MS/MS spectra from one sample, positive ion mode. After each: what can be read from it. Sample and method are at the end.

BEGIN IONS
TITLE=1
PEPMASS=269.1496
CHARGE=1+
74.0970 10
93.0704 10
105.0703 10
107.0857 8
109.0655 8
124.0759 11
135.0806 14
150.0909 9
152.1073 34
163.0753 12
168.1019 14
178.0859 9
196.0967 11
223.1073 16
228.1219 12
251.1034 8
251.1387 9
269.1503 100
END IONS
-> Fragment formulas: 196.0967 C10H14NO3+, 168.1019 C9H14NO2+, 163.0753 C10H11O2+, 152.1073 C9H14NO+, 135.0806 C9H11O+, 124.0759 C7H10NO+. Composition C13H21N2O4+; not identified further. (p = 0.98). It comes off at 2.1 min.

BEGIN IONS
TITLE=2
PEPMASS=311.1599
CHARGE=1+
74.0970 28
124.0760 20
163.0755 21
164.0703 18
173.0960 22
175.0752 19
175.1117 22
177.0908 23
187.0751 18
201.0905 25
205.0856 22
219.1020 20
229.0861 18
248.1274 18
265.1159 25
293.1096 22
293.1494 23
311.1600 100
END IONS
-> Composition C15H23N2O5+; not identified further. This ion alone may not settle the call. (p = 0.91). It comes off at 2.5 min.

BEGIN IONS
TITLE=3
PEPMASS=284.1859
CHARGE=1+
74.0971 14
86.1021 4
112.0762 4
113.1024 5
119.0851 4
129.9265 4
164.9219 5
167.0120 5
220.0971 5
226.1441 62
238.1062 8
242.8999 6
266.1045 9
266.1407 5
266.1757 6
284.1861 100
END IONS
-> Main product ions: 266.1757 C15H24NO3+, 226.1441 C12H20NO3+, 119.0851 C9H11+, 74.0971 C4H12N+. Composition C15H26NO4+; not identified further. (p = 0.99). It comes off at 1.1 min.

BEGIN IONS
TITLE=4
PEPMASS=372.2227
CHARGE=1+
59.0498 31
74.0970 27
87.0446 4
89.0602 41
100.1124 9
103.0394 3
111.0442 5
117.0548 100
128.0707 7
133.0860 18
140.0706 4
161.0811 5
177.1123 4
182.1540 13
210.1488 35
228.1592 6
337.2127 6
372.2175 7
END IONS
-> Assigned ions: 210.1488 C12H20NO2+, 117.0548 C5H9O3+, 89.0602 C4H9O2+, 59.0498 C3H7O+. Composition C15H34NO9+; not identified further. Likely class: Carboxylic acids and derivatives. (p = 0.99). It comes off at 3.3 min.

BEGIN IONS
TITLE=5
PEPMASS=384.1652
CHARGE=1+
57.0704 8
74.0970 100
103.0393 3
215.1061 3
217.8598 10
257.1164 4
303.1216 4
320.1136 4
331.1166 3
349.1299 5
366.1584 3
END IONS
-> Assigned ions: 349.1299 C18H21O7+, 57.0704 C4H9+. Composition C18H26NO8+; not identified further. (p = 1.00). It comes off at 3.6 min.

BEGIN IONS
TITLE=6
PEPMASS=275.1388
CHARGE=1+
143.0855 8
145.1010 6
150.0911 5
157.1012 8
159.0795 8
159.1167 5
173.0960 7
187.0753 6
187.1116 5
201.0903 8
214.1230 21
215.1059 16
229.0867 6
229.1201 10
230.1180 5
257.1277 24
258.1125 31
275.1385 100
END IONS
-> Composition C15H19N2O3+; not identified further. (p = 0.97). It comes off at 3.1 min.

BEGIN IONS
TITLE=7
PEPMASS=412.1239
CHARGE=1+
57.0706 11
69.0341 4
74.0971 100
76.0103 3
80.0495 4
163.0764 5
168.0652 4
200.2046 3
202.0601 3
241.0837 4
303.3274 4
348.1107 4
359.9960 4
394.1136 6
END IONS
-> Fragments: 394.1136 C18H19F2N3O3P+, 241.0837 C16H11F2+, 74.0971 C4H12N+, 57.0706 C4H9+. Formula only (level 4): C18H20F2N3O4P, [M+H]+. It comes off at 2.0 min.

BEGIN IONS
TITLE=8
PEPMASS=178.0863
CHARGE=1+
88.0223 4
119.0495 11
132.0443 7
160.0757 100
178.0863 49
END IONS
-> Main product ions: 160.0757 C10H10NO+, 132.0443 C8H6NO+, 119.0495 C8H7O+. Composition C10H12NO2+; not identified further. (p = 1.00). It comes off at 2.9 min.
Ranked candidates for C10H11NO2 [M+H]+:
2-oxo-N-(p-tolyl)propanamide, CC(=O)C(=O)Nc1ccc(C)cc1 (0.06)
5-Hydroxytryptophol, OCCc1c[nH]c2ccc(O)cc12 (0.05)
none of these (0.89)

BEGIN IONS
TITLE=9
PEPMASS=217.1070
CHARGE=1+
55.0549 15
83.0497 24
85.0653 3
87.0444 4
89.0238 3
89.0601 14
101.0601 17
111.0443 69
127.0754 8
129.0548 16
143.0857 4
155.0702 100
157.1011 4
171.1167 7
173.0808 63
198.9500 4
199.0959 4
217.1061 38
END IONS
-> Assigned ions: 173.0808 C8H13O4+, 155.0702 C8H11O3+, 111.0443 C6H7O2+, 83.0497 C5H7O+. Ion C10H17O5+, likely [M+H]+ of C10H16O5; structure open. (p = 0.87). It comes off at 3.8 min.
Ranked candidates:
Lactone G (AA-DEG), O=C1CCCCC(=O)OCCOCCO1 as [M+H]+ (0.30)
bis(2-hydroxyethyl) hexanedioate, O=C(CCCCC(=O)OCCO)OCCO as [M+H-H2O]+ (0.14)
none of these (0.56)

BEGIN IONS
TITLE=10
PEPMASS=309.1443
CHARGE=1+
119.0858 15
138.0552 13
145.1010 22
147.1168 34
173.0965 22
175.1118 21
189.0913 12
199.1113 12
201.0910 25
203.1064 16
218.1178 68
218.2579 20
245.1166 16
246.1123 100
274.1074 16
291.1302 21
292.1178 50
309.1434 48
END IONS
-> Assigned ions: 292.1178 C15H18NO5+, 246.1123 C14H16NO3+, 218.1178 C13H16NO2+, 201.0910 C13H13O2+, 173.0965 C12H13O+, 147.1168 C11H15+. Composition C15H21N2O5+; not identified further. (p = 0.99). It comes off at 3.1 min.

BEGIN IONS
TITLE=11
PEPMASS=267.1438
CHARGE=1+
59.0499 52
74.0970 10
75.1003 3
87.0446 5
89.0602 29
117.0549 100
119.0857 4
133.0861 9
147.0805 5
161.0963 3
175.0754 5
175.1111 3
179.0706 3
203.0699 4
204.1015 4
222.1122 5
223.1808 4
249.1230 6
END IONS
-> Peaks explained: 147.0805 C10H11O+, 133.0861 C6H13O3+, 117.0549 C5H9O3+, 89.0602 C4H9O2+, 87.0446 C4H7O2+, 59.0499 C3H7O+. Ion C11H23O7+, likely [M+H]+ of C11H22O7; structure open. Likely class: Carboxylic acids and derivatives. (p = 0.99). It comes off at 2.6 min.

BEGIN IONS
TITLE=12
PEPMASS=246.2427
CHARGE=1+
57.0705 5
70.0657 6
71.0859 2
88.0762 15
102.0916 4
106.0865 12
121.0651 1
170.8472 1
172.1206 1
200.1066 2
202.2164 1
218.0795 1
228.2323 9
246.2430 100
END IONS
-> Fragments: 228.2323 C14H30NO+, 202.2164 C12H28NO+, 71.0859 C5H11+, 57.0705 C4H9+. Composition C14H32NO2+; not identified further. (p = 1.00). It comes off at 5.6 min.

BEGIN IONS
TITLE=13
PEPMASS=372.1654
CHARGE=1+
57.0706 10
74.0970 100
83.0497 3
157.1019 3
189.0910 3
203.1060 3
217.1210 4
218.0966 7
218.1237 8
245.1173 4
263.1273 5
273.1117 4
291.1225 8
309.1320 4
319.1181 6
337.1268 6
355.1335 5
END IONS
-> Fragment formulas: 319.1181 C17H19O6+, 291.1225 C16H19O5+, 245.1173 C15H17O3+, 57.0706 C4H9+. Composition C17H26NO8+; not identified further. (p = 0.95). It comes off at 4.0 min.

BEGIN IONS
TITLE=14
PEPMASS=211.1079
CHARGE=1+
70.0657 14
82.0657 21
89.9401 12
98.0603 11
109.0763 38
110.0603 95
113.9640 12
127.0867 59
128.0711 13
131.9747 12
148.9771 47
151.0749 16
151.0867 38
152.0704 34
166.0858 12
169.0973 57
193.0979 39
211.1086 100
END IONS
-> Composition C10H15N2O3+; not identified further. (p = 0.98). It comes off at 1.2 min.

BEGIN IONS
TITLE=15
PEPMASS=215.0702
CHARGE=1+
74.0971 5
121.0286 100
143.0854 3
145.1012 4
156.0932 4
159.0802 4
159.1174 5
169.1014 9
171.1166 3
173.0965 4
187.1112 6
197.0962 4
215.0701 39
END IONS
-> Fragments: 159.0802 C11H11O+, 121.0286 C7H5O2+. Ion C13H11O3+, likely [M+H]+ of C13H10O3; structure open. (p = 0.94). It comes off at 5.2 min.
Ranked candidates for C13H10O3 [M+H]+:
Phenyl salicylate, O=C(Oc1ccccc1)c1ccccc1O (0.15)
4,4'-Dihydroxybenzophenone, O=C(c1ccc(O)cc1)c1ccc(O)cc1 (0.05)
none of these (0.80)

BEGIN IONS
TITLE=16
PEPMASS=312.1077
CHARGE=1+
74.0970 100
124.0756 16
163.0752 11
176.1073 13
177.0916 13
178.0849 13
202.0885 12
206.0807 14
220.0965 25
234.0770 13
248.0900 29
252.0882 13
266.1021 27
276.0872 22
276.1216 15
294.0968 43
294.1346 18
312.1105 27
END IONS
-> Fragment formulas: 276.0872 C14H14NO5+, 266.1021 C13H16NO5+, 220.0965 C12H14NO3+, 177.0916 C11H13O2+, 124.0756 C7H10NO+, 74.0970 C4H12N+. Composition C14H18NO7+; not identified further. (p = 1.00). It comes off at 2.4 min.

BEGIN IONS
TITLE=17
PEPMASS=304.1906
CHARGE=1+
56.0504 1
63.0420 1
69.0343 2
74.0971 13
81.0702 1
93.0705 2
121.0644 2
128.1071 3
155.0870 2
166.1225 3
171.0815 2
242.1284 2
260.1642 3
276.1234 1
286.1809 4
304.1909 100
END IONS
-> Assigned ions: 286.1809 C18H24NO2+, 74.0971 C4H12N+. Composition C18H26NO3+; not identified further. (p = 0.94). It comes off at 2.5 min.

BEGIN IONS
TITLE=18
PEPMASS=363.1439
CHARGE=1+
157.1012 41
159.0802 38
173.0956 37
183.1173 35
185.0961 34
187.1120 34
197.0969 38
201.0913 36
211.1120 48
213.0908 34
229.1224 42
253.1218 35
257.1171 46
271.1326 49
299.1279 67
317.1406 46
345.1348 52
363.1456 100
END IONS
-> Fragment formulas: 345.1348 C19H21O6+, 299.1279 C18H19O4+, 257.1171 C16H17O3+, 229.1224 C15H17O2+, 211.1120 C15H15O+, 157.1012 C12H13+. Ion C19H23O7+, likely [M+H]+ of C19H22O7; structure open. (p = 0.91). It comes off at 3.9 min.
Ranked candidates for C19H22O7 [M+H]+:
Nagilactone C, CC(C)c1oc(=O)cc2c1C(O)C1OC(=O)C3(C)C(O)C4OC4C2(C)C13 (0.28)
none of these (0.72)

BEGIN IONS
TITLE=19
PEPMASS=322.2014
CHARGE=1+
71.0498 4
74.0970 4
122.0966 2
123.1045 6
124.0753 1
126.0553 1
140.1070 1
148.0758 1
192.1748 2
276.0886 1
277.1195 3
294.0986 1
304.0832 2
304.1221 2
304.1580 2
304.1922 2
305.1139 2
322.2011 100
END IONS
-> Fragment formulas: 192.1748 C13H22N+, 122.0966 C8H12N+, 74.0970 C4H12N+, 71.0498 C4H7O+. Composition C18H28NO4+; not identified further. (p = 0.96). It comes off at 1.4 min.

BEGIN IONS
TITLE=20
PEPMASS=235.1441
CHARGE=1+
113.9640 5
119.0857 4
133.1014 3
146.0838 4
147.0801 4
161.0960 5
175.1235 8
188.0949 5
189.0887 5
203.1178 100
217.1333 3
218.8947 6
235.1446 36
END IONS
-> Fragments: 203.1178 C12H15N2O+, 175.1235 C11H15N2+. Composition C13H19N2O2+; not identified further. (p = 1.00). It comes off at 2.3 min.

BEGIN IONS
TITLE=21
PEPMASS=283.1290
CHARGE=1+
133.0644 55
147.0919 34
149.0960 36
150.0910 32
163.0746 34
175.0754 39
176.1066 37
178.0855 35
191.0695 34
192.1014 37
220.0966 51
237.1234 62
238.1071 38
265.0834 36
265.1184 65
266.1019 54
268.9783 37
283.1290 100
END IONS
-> Assigned ions: 265.1184 C13H17N2O4+, 237.1234 C12H17N2O3+, 133.0644 C9H9O+. Composition C13H19N2O5+; not identified further. (p = 0.99). It comes off at 1.9 min.

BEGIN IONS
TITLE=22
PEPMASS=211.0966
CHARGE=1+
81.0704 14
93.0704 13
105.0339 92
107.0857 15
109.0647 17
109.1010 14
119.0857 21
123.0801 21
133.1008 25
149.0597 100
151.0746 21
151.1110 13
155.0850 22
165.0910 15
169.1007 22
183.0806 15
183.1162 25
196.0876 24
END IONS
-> Peaks explained: 149.0597 C9H9O2+, 133.1008 C10H13+, 105.0339 C7H5O+. Composition C11H15O4+; not identified further. (p = 0.99). It comes off at 5.0 min.
Ranked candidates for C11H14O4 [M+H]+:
2-(2-Hydroxyethoxy)ethyl benzoate, O=C(OCCOCCO)c1ccccc1 (0.18)
none of these (0.82)

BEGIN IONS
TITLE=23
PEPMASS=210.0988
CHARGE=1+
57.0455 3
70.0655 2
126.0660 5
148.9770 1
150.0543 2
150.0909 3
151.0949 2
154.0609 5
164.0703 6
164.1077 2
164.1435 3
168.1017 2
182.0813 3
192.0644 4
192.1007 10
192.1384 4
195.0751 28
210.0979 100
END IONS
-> Fragment formulas: 154.0609 C6H8N3O2+, 126.0660 C5H8N3O+. Ion C8H12N5O2+, likely [M+H]+ of C8H11N5O2; structure open. Likely class: Imidazopyrimidines. (p = 0.93). It comes off at 1.1 min.
Ranked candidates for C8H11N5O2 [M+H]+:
8-hydroxy-6-imino-1,3,9-trimethylpurin-2-one, Cn1c(=N)c2nc(O)n(C)c2n(C)c1=O (0.08)
2-amino-6-methoxy-7,9-dimethylpurin-8-one, COc1nc(N)nc2c1n(C)c(=O)n2C (0.06)
8-Aminocaffeine, Cn1c(=O)c2c(nc(N)n2C)n(C)c1=O (0.04)
Cn1c(=O)c2c(nc(O)n2C)n(C)c1=N (in silico) (0.03)
none of these (0.79)

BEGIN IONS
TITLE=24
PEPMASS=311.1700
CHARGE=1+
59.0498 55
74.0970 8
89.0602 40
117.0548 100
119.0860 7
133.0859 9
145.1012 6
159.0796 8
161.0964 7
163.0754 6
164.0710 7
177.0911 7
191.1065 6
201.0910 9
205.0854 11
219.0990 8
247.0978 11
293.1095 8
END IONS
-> Ion C13H27O8+, likely [M+H]+ of C13H26O8; structure open. (p = 0.93). It comes off at 3.0 min.
Ranked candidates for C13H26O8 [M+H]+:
COC(=O)COCCOCCOCCOCCOCCO (0.15)
none of these (0.85)

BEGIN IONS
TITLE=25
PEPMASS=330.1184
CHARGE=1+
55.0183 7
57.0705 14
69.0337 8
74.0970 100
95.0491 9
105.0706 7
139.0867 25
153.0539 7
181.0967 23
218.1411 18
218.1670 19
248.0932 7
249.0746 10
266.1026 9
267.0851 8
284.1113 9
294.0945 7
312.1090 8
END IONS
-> Composition C14H20NO8+; not identified further. This ion alone may not settle the call. (p = 0.95). It comes off at 2.0 min.

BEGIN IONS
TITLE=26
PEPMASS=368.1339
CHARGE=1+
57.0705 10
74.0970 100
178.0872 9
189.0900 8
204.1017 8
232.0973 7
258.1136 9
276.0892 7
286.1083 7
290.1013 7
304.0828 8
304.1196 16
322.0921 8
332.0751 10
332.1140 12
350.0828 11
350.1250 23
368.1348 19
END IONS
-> Fragment formulas: 350.1250 C17H20NO7+, 74.0970 C4H12N+. Composition C17H22NO8+; not identified further. (p = 0.97). It comes off at 2.1 min.

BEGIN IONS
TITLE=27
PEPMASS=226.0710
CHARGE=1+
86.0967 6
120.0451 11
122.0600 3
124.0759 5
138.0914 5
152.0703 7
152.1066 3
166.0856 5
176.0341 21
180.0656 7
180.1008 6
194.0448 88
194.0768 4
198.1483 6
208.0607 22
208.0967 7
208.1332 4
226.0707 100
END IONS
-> Assigned ions: 208.0607 C10H10NO4+, 194.0448 C9H8NO4+, 176.0341 C9H6NO3+. Ion C10H12NO5+, likely [M+H]+ of C10H11NO5; structure open. (p = 0.93). It comes off at 2.3 min.

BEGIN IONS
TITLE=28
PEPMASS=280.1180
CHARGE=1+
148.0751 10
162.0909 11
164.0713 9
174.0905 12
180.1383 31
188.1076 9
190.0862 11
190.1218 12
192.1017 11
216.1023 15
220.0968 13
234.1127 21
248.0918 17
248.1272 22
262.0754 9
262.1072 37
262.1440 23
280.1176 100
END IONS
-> Fragments: 262.1072 C14H16NO4+, 180.1383 C11H18NO+. Composition C14H18NO5+; not identified further. (p = 0.99). It comes off at 2.2 min.

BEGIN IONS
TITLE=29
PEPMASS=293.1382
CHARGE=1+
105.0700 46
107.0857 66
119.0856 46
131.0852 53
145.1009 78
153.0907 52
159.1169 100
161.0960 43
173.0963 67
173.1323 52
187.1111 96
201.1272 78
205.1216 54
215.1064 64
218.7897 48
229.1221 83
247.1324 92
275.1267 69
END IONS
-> Main product ions: 229.1221 C15H17O2+, 159.1169 C12H15+. Composition C16H21O5+; not identified further. (p = 1.00). It comes off at 5.6 min.

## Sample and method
Source given for the study: environmental samples
Instrument: Q Exactive
Study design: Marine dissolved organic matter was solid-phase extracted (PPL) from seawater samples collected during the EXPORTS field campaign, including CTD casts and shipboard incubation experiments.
Method: LC-MS/MS positive mode, Q Exactive
Setting: shipboard incubation experiment
Material: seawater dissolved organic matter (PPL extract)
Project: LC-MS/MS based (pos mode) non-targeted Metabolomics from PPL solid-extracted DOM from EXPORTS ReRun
